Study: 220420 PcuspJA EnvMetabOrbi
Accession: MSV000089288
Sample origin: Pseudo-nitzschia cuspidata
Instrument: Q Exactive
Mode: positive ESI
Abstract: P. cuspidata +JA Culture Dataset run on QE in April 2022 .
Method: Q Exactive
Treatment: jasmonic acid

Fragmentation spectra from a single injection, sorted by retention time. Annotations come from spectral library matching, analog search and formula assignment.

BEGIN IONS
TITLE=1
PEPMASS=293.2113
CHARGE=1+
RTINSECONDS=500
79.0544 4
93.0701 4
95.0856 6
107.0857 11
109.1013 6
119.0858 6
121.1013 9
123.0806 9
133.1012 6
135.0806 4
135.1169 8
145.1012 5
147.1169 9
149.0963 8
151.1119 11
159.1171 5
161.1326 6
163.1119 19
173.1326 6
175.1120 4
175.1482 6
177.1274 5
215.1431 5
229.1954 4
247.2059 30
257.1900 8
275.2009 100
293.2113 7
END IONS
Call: The ion is C18H29O3+. (p = 1.00).
Annotated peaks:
293.2113 C18H29O3+ precursor
275.2009 C18H27O2+ loss of H2O
257.1900 C18H25O+ loss of 2 H2O
247.2059 C17H27O+ loss of CH2O2
229.1954 C17H25+ loss of CH2O2 + H2O
215.1431 C15H19O+ loss of C3H10O2
177.1274 C12H17O+ loss of C6H12O2
175.1482 C13H19+ loss of C5H10O3
175.1120 C12H15O+ loss of C6H14O2
173.1326 C13H17+ loss of C5H12O3
163.1119 C11H15O+ loss of C7H14O2
161.1326 C12H17+ loss of C6H12O3
159.1171 C12H15+ loss of C6H14O3
151.1119 C10H15O+ loss of C8H14O2
149.0963 C10H13O+ loss of C8H16O2
147.1169 C11H15+ loss of C7H14O3
145.1012 C11H13+ loss of C7H16O3
135.1169 C10H15+ loss of C8H14O3
135.0806 C9H11O+ loss of C9H18O2
119.0858 C9H11+ loss of C9H18O3
109.1013 C8H13+ loss of C10H16O3
107.0857 C8H11+ loss of C10H18O3
95.0856 C7H11+ loss of C11H18O3
93.0701 C7H9+
79.0544 C6H7+

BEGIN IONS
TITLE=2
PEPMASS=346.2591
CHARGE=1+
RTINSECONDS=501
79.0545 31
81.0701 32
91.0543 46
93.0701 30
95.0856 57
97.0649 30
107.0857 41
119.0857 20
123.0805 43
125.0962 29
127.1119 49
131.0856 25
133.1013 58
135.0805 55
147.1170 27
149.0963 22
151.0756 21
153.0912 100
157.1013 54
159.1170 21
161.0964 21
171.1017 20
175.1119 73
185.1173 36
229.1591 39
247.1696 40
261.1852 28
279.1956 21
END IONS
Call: The ion is C18H36NO5+. (p = 0.99).
Annotated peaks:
279.1956 C17H27O3+ loss of CH9NO2
261.1852 C17H25O2+ loss of CH11NO3
247.1696 C16H23O2+ loss of C2H13NO3
229.1591 C16H21O+ loss of C2H15NO4
185.1173 C10H17O3+ loss of C8H19NO2
175.1119 C12H15O+ loss of C6H21NO4
171.1017 C9H15O3+ loss of C9H21NO2
161.0964 C11H13O+ loss of C7H23NO4
159.1170 C12H15+ loss of C6H21NO5
157.1013 C12H13+ loss of C6H23NO5
153.0912 C9H13O2+ loss of C9H23NO3
151.0756 C9H11O2+ loss of C9H25NO3
149.0963 C10H13O+ loss of C8H23NO4
147.1170 C11H15+ loss of C7H21NO5
135.0805 C9H11O+
131.0856 C10H11+
127.1119 C8H15O+
125.0962 C8H13O+
119.0857 C9H11+
107.0857 C8H11+
97.0649 C6H9O+
95.0856 C7H11+
93.0701 C7H9+
91.0543 C7H7+
81.0701 C6H9+
79.0545 C6H7+

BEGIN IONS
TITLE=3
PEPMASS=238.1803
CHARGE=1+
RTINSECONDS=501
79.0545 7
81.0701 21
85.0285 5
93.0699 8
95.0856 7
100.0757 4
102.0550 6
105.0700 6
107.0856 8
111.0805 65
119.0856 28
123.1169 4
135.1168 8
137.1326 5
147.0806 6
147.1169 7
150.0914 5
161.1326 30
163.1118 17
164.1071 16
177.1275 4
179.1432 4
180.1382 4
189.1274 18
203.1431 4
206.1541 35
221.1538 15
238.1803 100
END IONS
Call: The ion is C14H24NO2+. (p = 0.95).
Annotated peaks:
238.1803 C14H24NO2+ precursor
221.1538 C14H21O2+ loss of NH3
206.1541 C13H20NO+ loss of CH4O
203.1431 C14H19O+ loss of H2O + NH3
189.1274 C13H17O+ loss of CH7NO
180.1382 C11H18NO+ loss of C3H6O
179.1432 C12H19O+ loss of C2H5NO
177.1275 C12H17O+ loss of C2H7NO
164.1071 C10H14NO+ loss of C4H10O
163.1118 C11H15O+ loss of C3H9NO
161.1326 C12H17+ loss of C2H7NO2
150.0914 C9H12NO+ loss of C5H12O
147.1169 C11H15+ loss of C3H9NO2
137.1326 C10H17+ loss of C4H7NO2
135.1168 C10H15+ loss of C4H9NO2
123.1169 C9H15+ loss of C5H9NO2
119.0856 C9H11+ loss of C5H13NO2
111.0805 C7H11O+ loss of C7H13NO
107.0856 C8H11+ loss of C6H13NO2
105.0700 C8H9+ loss of C6H15NO2
102.0550 C4H8NO2+ loss of C10H16
100.0757 C5H10NO+ loss of C9H14O
95.0856 C7H11+ loss of C7H13NO2
93.0699 C7H9+ loss of C7H15NO2
85.0285 C4H5O2+ loss of C10H19N
81.0701 C6H9+ loss of C8H15NO2
79.0545 C6H7+ loss of C8H17NO2

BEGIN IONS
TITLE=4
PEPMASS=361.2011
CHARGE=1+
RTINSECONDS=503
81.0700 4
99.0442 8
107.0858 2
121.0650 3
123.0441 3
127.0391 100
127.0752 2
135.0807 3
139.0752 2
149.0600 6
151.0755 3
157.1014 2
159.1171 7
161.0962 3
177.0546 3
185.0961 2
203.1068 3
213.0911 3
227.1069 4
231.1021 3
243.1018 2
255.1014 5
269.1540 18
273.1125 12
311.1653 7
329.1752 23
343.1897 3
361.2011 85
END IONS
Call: The ion is C21H29O5+. (p = 0.98).
Annotated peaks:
361.2011 C21H29O5+ precursor
329.1752 C20H25O4+ loss of CH4O
311.1653 C20H23O3+ loss of CH6O2
273.1125 C16H17O4+ loss of C5H12O
269.1540 C18H21O2+ loss of C3H8O3
159.1171 C12H15+
149.0600 C9H9O2+
127.0391 C6H7O3+
99.0442 C5H7O2+

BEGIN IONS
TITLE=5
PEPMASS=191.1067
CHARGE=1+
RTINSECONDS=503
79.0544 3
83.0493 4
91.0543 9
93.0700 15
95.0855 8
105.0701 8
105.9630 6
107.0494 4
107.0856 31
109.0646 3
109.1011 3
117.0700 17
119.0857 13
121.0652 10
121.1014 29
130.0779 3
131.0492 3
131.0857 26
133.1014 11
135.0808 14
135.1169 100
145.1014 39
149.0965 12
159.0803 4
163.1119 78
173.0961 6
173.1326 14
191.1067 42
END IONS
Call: The ion is C12H15O2+. (p = 1.00).
Annotated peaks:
191.1067 C12H15O2+ precursor
173.0961 C12H13O+ loss of H2O
163.1119 C11H15O+ loss of CO
159.0803 C11H11O+ loss of CH4O
149.0965 C10H13O+ loss of C2H2O
145.1014 C11H13+ loss of CH2O2
135.1169 C10H15+ loss of C2O2
135.0808 C9H11O+ loss of C3H4O
131.0857 C10H11+ loss of C2H4O2
121.0652 C8H9O+ loss of C4H6O
119.0857 C9H11+ loss of C3H4O2
117.0700 C9H9+ loss of C3H6O2
107.0856 C8H11+ loss of C4H4O2
107.0494 C7H7O+ loss of C5H8O
105.0701 C8H9+ loss of C4H6O2
95.0855 C7H11+ loss of C5H4O2
93.0700 C7H9+ loss of C5H6O2
91.0543 C7H7+ loss of C5H8O2
83.0493 C5H7O+ loss of C7H8O

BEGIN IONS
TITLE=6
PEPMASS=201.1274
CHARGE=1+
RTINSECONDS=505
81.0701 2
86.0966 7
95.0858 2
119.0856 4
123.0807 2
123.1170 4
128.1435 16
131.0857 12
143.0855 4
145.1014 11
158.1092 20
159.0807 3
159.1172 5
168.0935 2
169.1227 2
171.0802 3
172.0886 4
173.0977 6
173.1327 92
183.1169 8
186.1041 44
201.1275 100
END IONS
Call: The ion is C14H17O+. (p = 0.99).
Annotated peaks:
201.1275 C14H17O+ precursor
186.1041 C13H14O+•
183.1169 C14H15+ loss of H2O
173.1327 C13H17+ loss of CO
159.1172 C12H15+ loss of C2H2O
158.1092 C12H14+•
145.1014 C11H13+ loss of C3H4O
143.0855 C11H11+ loss of C3H6O
131.0857 C10H11+ loss of C4H6O

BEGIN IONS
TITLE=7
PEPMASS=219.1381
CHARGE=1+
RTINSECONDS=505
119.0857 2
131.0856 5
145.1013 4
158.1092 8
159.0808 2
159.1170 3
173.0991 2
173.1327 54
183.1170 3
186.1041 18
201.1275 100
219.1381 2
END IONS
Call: [M+H]+ of Pterosin B (C14H18O2); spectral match. Cc1cc2c(c(C)c1CCO)C(=O)C(C)C2.
Annotated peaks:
219.1381 C14H19O2+ precursor
201.1275 C14H17O+ loss of H2O
186.1041 C13H14O+•
183.1170 C14H15+ loss of 2 H2O
173.1327 C13H17+ loss of CH2O2
145.1013 C11H13+ loss of C3H6O2

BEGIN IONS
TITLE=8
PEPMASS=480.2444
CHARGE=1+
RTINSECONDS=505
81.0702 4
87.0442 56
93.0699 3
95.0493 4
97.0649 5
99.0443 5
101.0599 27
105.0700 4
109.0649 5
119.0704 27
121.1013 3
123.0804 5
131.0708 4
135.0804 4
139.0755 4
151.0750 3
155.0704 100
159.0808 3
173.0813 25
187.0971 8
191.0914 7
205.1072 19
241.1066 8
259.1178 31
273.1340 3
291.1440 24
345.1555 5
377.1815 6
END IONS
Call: Ion C21H38NO11+, likely [M+NH4]+ of C21H34O11; structure open. Likely class: Carboxylic acids and derivatives. (p = 0.97).
Annotated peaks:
377.1815 C17H29O9+ loss of C4H9NO2
345.1555 C16H25O8+ loss of C5H13NO3
291.1440 C13H23O7+ loss of C8H15NO4
259.1178 C12H19O6+
241.1066 C12H17O5+
205.1072 C9H17O5+
191.0914 C8H15O5+
187.0971 C9H15O4+
173.0813 C8H13O4+
155.0704 C8H11O3+
119.0704 C5H11O3+
109.0649 C7H9O+
101.0599 C5H9O2+
99.0443 C5H7O2+
97.0649 C6H9O+
95.0493 C6H7O+
87.0442 C4H7O2+
Ranked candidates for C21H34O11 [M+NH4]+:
0.18 COC(=O)CC(C)OC(=O)CC(C)OC(=O)CC(C)OC(=O)CC(C)OC(=O)CC(C)O (in silico)
0.82 something else

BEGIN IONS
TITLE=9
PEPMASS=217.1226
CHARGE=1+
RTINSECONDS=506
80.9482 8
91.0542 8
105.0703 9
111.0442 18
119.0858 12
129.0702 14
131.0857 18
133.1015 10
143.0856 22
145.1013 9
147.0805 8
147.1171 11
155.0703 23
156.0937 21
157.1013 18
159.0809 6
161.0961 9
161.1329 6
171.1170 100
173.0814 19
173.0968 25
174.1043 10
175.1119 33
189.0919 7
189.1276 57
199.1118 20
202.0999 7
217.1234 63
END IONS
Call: The ion is C14H17O2+. (p = 1.00).
Annotated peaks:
217.1234 C14H17O2+ precursor
199.1118 C14H15O+ loss of H2O
189.1276 C13H17O+ loss of CO
189.0919 C12H13O2+ loss of C2H4
175.1119 C12H15O+ loss of C2H2O
174.1043 C12H14O+•
173.0968 C12H13O+ loss of C2H4O
171.1170 C13H15+ loss of CH2O2
161.1329 C12H17+ loss of C2O2
161.0961 C11H13O+ loss of C3H4O
159.0809 C11H11O+ loss of C3H6O
157.1013 C12H13+ loss of C2H4O2
156.0937 C12H12+•
147.1171 C11H15+ loss of C3H2O2
147.0805 C10H11O+ loss of C4H6O
145.1013 C11H13+ loss of C3H4O2
143.0856 C11H11+ loss of C3H6O2
131.0857 C10H11+ loss of C4H6O2
129.0702 C10H9+ loss of C4H8O2
119.0858 C9H11+ loss of C5H6O2
111.0442 C6H7O2+ loss of C8H10
105.0703 C8H9+ loss of C6H8O2
91.0542 C7H7+ loss of C7H10O2

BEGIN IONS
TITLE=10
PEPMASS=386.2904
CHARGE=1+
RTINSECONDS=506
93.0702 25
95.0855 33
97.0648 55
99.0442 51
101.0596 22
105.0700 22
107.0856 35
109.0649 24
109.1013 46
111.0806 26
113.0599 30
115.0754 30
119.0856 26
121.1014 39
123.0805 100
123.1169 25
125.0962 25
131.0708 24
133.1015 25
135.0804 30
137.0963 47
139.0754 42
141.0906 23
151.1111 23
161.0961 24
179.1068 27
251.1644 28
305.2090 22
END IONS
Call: Ion C21H40NO5+, likely [M+NH4]+ of C21H36O5; structure open. (p = 0.96).
Annotated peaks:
179.1068 C11H15O2+
161.0961 C11H13O+
151.1111 C10H15O+
141.0906 C8H13O2+
139.0754 C8H11O2+
135.0804 C9H11O+
131.0708 C6H11O3+
125.0962 C8H13O+
123.1169 C9H15+
119.0856 C9H11+
115.0754 C6H11O2+
113.0599 C6H9O2+
111.0806 C7H11O+
109.1013 C8H13+
109.0649 C7H9O+
107.0856 C8H11+
105.0700 C8H9+
101.0596 C5H9O2+
99.0442 C5H7O2+
97.0648 C6H9O+
95.0855 C7H11+
93.0702 C7H9+

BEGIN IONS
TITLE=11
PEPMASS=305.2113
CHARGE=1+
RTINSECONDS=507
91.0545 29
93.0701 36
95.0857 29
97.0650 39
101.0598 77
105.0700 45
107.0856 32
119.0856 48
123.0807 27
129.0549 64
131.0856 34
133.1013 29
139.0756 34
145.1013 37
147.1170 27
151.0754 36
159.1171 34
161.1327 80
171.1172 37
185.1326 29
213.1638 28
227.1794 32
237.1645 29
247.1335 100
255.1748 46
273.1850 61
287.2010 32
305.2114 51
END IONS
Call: The ion is C19H29O3+. (p = 0.99) Possibly an in-source product of 10.
Annotated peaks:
305.2114 C19H29O3+ precursor
287.2010 C19H27O2+ loss of H2O
273.1850 C18H25O2+ loss of CH4O
255.1748 C18H23O+ loss of CH6O2
247.1335 C15H19O3+ loss of C4H10
237.1645 C18H21+ loss of CH8O3
227.1794 C17H23+ loss of C2H6O3
213.1638 C16H21+ loss of C3H8O3
185.1326 C14H17+ loss of C5H12O3
171.1172 C13H15+ loss of C6H14O3
161.1327 C12H17+ loss of C7H12O3
159.1171 C12H15+ loss of C7H14O3
151.0754 C9H11O2+ loss of C10H18O
147.1170 C11H15+ loss of C8H14O3
145.1013 C11H13+ loss of C8H16O3
139.0756 C8H11O2+ loss of C11H18O
131.0856 C10H11+ loss of C9H18O3
129.0549 C6H9O3+ loss of C13H20
119.0856 C9H11+ loss of C10H18O3
107.0856 C8H11+ loss of C11H18O3
105.0700 C8H9+
101.0598 C5H9O2+
97.0650 C6H9O+
95.0857 C7H11+
93.0701 C7H9+
91.0545 C7H7+

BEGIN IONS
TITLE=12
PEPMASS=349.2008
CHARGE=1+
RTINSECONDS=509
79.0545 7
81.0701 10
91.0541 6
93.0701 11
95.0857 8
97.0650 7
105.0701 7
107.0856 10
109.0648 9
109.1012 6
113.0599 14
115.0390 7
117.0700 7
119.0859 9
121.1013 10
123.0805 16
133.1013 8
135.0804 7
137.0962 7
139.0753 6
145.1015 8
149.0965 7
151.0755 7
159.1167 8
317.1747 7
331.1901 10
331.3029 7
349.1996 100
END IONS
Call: The ion is C20H29O5+. (p = 0.99).
Annotated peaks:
349.1996 C20H29O5+ precursor
331.1901 C20H27O4+ loss of H2O
317.1747 C19H25O4+ loss of CH4O
159.1167 C12H15+ loss of C8H14O5
151.0755 C9H11O2+ loss of C11H18O3
149.0965 C10H13O+
145.1015 C11H13+
139.0753 C8H11O2+
135.0804 C9H11O+
119.0859 C9H11+
117.0700 C9H9+
115.0390 C5H7O3+
113.0599 C6H9O2+
109.1012 C8H13+
109.0648 C7H9O+
107.0856 C8H11+
105.0701 C8H9+
97.0650 C6H9O+
95.0857 C7H11+
93.0701 C7H9+
91.0541 C7H7+
81.0701 C6H9+
79.0545 C6H7+

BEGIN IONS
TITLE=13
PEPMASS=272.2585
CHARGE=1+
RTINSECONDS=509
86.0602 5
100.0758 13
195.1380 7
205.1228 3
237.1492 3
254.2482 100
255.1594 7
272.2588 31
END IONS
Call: Ion C16H34NO2+, likely [M+H]+ of C16H33NO2; structure open. (p = 0.77).
Annotated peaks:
272.2588 C16H34NO2+ precursor
254.2482 C16H32NO+ loss of H2O
100.0758 C5H10NO+ loss of C11H24O
86.0602 C4H8NO+ loss of C12H26O
Ranked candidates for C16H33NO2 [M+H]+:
0.11 CCCCCCCCCCCCN1CCOC(O)C1 (in silico)
0.89 something else

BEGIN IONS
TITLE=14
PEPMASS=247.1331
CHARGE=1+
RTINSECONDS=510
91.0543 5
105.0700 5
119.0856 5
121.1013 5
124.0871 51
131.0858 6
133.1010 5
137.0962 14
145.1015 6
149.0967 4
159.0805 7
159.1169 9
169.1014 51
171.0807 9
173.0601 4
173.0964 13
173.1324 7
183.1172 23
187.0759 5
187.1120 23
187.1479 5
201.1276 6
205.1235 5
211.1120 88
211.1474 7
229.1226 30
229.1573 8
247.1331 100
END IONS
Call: The ion is C15H19O3+. (p = 1.00) Possibly an in-source product of 11.
Annotated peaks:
247.1331 C15H19O3+ precursor
229.1226 C15H17O2+ loss of H2O
211.1120 C15H15O+ loss of 2 H2O
205.1235 C13H17O2+ loss of C2H2O
201.1276 C14H17O+ loss of CH2O2
187.1120 C13H15O+ loss of C2H4O2
187.0759 C12H11O2+ loss of C3H8O
183.1172 C14H15+ loss of CH2O2 + H2O
173.1324 C13H17+ loss of C2H2O3
173.0964 C12H13O+ loss of C3H6O2
173.0601 C11H9O2+ loss of C4H10O
171.0807 C12H11O+ loss of C3H8O2
169.1014 C13H13+ loss of C2H6O3
159.1169 C12H15+ loss of C3H4O3
159.0805 C11H11O+ loss of C4H8O2
149.0967 C10H13O+ loss of C5H6O2
145.1015 C11H13+ loss of C4H6O3
131.0858 C10H11+ loss of C5H8O3
119.0856 C9H11+ loss of C6H8O3
105.0700 C8H9+ loss of C7H10O3
91.0543 C7H7+ loss of C8H12O3

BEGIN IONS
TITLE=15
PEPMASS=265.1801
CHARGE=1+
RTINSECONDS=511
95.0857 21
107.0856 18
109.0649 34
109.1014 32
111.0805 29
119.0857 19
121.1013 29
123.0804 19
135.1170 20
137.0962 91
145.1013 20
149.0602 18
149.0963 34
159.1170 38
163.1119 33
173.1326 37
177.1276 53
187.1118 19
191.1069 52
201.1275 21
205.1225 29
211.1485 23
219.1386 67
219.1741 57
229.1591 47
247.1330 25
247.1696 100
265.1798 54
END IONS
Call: The ion is C16H25O3+. (p = 1.00).
Annotated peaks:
265.1798 C16H25O3+ precursor
247.1696 C16H23O2+ loss of H2O
229.1591 C16H21O+ loss of 2 H2O
219.1741 C15H23O+ loss of CH2O2
219.1386 C14H19O2+ loss of C2H6O
211.1485 C16H19+ loss of 3 H2O
205.1225 C13H17O2+ loss of C3H8O
201.1275 C14H17O+ loss of C2H8O2
191.1069 C12H15O2+ loss of C4H10O
187.1118 C13H15O+ loss of C3H10O2
177.1276 C12H17O+ loss of C4H8O2
173.1326 C13H17+ loss of C3H8O3
163.1119 C11H15O+ loss of C5H10O2
159.1170 C12H15+ loss of C4H10O3
149.0963 C10H13O+ loss of C6H12O2
149.0602 C9H9O2+ loss of C7H16O
145.1013 C11H13+ loss of C5H12O3
135.1170 C10H15+ loss of C6H10O3
119.0857 C9H11+ loss of C7H14O3
111.0805 C7H11O+ loss of C9H14O2
109.1014 C8H13+ loss of C8H12O3
109.0649 C7H9O+ loss of C9H16O2
107.0856 C8H11+ loss of C8H14O3
95.0857 C7H11+ loss of C9H14O3

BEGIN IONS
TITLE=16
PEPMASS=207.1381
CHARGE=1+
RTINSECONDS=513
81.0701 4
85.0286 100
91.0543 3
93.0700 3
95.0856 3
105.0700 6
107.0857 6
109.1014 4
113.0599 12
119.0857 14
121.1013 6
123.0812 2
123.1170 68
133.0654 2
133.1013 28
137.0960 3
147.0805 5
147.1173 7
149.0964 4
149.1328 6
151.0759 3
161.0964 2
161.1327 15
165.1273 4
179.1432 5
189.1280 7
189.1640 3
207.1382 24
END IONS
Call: The ion is C13H19O2+. (p = 0.99).
Annotated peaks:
207.1382 C13H19O2+ precursor
189.1280 C13H17O+ loss of H2O
179.1432 C12H19O+ loss of CO
161.1327 C12H17+ loss of CH2O2
149.1328 C11H17+ loss of C2H2O2
149.0964 C10H13O+ loss of C3H6O
147.1173 C11H15+ loss of C2H4O2
147.0805 C10H11O+ loss of C3H8O
123.1170 C9H15+ loss of C4H4O2
119.0857 C9H11+ loss of C4H8O2
113.0599 C6H9O2+ loss of C7H10
107.0857 C8H11+ loss of C5H8O2
105.0700 C8H9+ loss of C5H10O2
85.0286 C4H5O2+ loss of C9H14
81.0701 C6H9+ loss of C7H10O2

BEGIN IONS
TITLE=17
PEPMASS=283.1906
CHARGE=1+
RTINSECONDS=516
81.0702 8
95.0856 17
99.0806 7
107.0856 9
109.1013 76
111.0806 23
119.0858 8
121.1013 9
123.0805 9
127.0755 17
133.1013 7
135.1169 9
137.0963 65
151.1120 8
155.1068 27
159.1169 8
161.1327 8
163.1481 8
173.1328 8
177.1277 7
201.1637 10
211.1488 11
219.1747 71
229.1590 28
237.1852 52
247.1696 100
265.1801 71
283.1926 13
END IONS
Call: The ion is C16H27O4+. (p = 0.99).
Annotated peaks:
283.1926 C16H27O4+ precursor
265.1801 C16H25O3+ loss of H2O
247.1696 C16H23O2+ loss of 2 H2O
237.1852 C15H25O2+ loss of CH2O2
229.1590 C16H21O+ loss of 3 H2O
219.1747 C15H23O+ loss of CH2O2 + H2O
211.1488 C16H19+ loss of H8O4
201.1637 C15H21+ loss of CH6O4
177.1277 C12H17O+ loss of C4H10O3
173.1328 C13H17+ loss of C3H10O4
163.1481 C12H19+ loss of C4H8O4
161.1327 C12H17+ loss of C4H10O4
155.1068 C9H15O2+ loss of C7H12O2
151.1120 C10H15O+ loss of C6H12O3
135.1169 C10H15+ loss of C6H12O4
127.0755 C7H11O2+ loss of C9H16O2
119.0858 C9H11+ loss of C7H16O4
111.0806 C7H11O+ loss of C9H16O3
109.1013 C8H13+ loss of C8H14O4
107.0856 C8H11+ loss of C8H16O4
99.0806 C6H11O+ loss of C10H16O3
95.0856 C7H11+ loss of C9H16O4
81.0702 C6H9+

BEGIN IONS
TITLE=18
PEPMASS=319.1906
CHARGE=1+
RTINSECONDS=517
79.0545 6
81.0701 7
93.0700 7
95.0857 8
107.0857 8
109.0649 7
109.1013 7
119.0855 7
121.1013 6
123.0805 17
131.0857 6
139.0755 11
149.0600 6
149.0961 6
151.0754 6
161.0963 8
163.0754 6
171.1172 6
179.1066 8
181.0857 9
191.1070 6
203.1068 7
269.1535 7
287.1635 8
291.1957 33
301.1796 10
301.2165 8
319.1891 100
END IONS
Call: The ion is C19H27O4+. (p = 0.99).
Annotated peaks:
319.1891 C19H27O4+ precursor
301.1796 C19H25O3+ loss of H2O
291.1957 C18H27O3+ loss of CO
287.1635 C18H23O3+ loss of CH4O
269.1535 C18H21O2+ loss of CH6O2
203.1068 C13H15O2+ loss of C6H12O2
191.1070 C12H15O2+ loss of C7H12O2
181.0857 C10H13O3+ loss of C9H14O
179.1066 C11H15O2+ loss of C8H12O2
171.1172 C13H15+ loss of C6H12O4
163.0754 C10H11O2+ loss of C9H16O2
161.0963 C11H13O+ loss of C8H14O3
151.0754 C9H11O2+ loss of C10H16O2
149.0961 C10H13O+ loss of C9H14O3
149.0600 C9H9O2+ loss of C10H18O2
139.0755 C8H11O2+ loss of C11H16O2
131.0857 C10H11+ loss of C9H16O4
119.0855 C9H11+
109.1013 C8H13+
109.0649 C7H9O+
107.0857 C8H11+
95.0857 C7H11+
93.0700 C7H9+
81.0701 C6H9+
79.0545 C6H7+

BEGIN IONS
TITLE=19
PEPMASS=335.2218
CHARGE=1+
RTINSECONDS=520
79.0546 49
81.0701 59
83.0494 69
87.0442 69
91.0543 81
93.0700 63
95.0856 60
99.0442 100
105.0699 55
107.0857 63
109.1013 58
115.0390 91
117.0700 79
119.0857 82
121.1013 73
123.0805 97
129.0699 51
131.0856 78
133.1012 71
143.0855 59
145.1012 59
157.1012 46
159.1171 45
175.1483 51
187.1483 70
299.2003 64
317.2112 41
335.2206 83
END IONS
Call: Ion C20H31O4+, likely [M+H]+ of C20H30O4; structure open. (p = 0.73).
Annotated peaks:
335.2206 C20H31O4+ precursor
317.2112 C20H29O3+ loss of H2O
299.2003 C20H27O2+ loss of 2 H2O
187.1483 C14H19+ loss of C6H12O4
175.1483 C13H19+ loss of C7H12O4
159.1171 C12H15+ loss of C8H16O4
157.1012 C12H13+ loss of C8H18O4
145.1012 C11H13+ loss of C9H18O4
143.0855 C11H11+ loss of C9H20O4
131.0856 C10H11+
129.0699 C10H9+
119.0857 C9H11+
117.0700 C9H9+
115.0390 C5H7O3+
109.1013 C8H13+
107.0857 C8H11+
105.0699 C8H9+
99.0442 C5H7O2+
95.0856 C7H11+
93.0700 C7H9+
91.0543 C7H7+
87.0442 C4H7O2+
83.0494 C5H7O+
81.0701 C6H9+
79.0546 C6H7+

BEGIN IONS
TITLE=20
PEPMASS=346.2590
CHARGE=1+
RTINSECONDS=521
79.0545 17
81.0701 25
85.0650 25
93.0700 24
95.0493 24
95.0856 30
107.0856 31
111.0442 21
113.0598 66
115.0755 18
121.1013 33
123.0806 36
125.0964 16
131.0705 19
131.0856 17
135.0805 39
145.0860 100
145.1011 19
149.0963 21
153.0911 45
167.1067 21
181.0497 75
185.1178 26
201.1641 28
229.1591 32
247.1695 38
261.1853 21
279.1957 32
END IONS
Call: Ion C18H36NO5+, likely [M+NH4]+ of C18H32O5; structure open. (p = 0.96).
Annotated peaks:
279.1957 C17H27O3+ loss of CH9NO2
261.1853 C17H25O2+ loss of CH11NO3
247.1695 C16H23O2+ loss of C2H13NO3
229.1591 C16H21O+ loss of C2H15NO4
201.1641 C15H21+ loss of C3H15NO5
185.1178 C10H17O3+ loss of C8H19NO2
167.1067 C10H15O2+ loss of C8H21NO3
153.0911 C9H13O2+ loss of C9H23NO3
149.0963 C10H13O+ loss of C8H23NO4
145.1011 C11H13+
145.0860 C7H13O3+
135.0805 C9H11O+
131.0856 C10H11+
131.0705 C6H11O3+
125.0964 C8H13O+
115.0755 C6H11O2+
113.0598 C6H9O2+
111.0442 C6H7O2+
107.0856 C8H11+
95.0856 C7H11+
95.0493 C6H7O+
93.0700 C7H9+
85.0650 C5H9O+
81.0701 C6H9+
79.0545 C6H7+

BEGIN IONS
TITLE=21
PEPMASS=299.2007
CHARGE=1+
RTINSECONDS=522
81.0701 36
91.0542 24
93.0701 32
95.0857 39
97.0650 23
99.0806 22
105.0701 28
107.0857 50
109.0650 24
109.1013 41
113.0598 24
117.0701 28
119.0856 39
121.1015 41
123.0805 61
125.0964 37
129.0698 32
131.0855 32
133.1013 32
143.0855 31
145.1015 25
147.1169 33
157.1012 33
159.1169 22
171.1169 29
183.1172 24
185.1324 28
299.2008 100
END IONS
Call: The ion is C20H27O2+. (p = 1.00) Possibly an in-source product of 19.
Annotated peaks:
299.2008 C20H27O2+ precursor
185.1324 C14H17+ loss of C6H10O2
183.1172 C14H15+ loss of C6H12O2
171.1169 C13H15+ loss of C7H12O2
159.1169 C12H15+ loss of C8H12O2
157.1012 C12H13+ loss of C8H14O2
147.1169 C11H15+ loss of C9H12O2
145.1015 C11H13+ loss of C9H14O2
143.0855 C11H11+ loss of C9H16O2
131.0855 C10H11+ loss of C10H16O2
129.0698 C10H9+ loss of C10H18O2
125.0964 C8H13O+ loss of C12H14O
119.0856 C9H11+ loss of C11H16O2
117.0701 C9H9+ loss of C11H18O2
113.0598 C6H9O2+ loss of C14H18
109.1013 C8H13+ loss of C12H14O2
109.0650 C7H9O+ loss of C13H18O
107.0857 C8H11+ loss of C12H16O2
105.0701 C8H9+ loss of C12H18O2
99.0806 C6H11O+
97.0650 C6H9O+
95.0857 C7H11+
93.0701 C7H9+
91.0542 C7H7+
81.0701 C6H9+

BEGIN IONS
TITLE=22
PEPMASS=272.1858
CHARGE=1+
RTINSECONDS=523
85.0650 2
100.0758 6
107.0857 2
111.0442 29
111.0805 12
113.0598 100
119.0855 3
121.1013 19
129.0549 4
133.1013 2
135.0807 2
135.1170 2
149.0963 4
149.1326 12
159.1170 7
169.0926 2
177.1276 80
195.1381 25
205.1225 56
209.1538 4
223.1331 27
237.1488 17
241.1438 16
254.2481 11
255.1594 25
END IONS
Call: The ion is C14H26NO4+. (p = 1.00).
Annotated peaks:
255.1594 C14H23O4+ loss of NH3
241.1438 C13H21O4+ loss of CH5N
237.1488 C14H21O3+ loss of H2O + NH3
223.1331 C13H19O3+ loss of CH7NO
209.1538 C13H21O2+ loss of CH5NO2
205.1225 C13H17O2+ loss of CH9NO2
195.1381 C12H19O2+ loss of C2H7NO2
177.1276 C12H17O+ loss of C2H9NO3
159.1170 C12H15+ loss of C2H11NO4
149.1326 C11H17+ loss of C3H9NO4
149.0963 C10H13O+ loss of C4H13NO3
113.0598 C6H9O2+ loss of C8H17NO2
111.0805 C7H11O+ loss of C7H15NO3
111.0442 C6H7O2+ loss of C8H19NO2
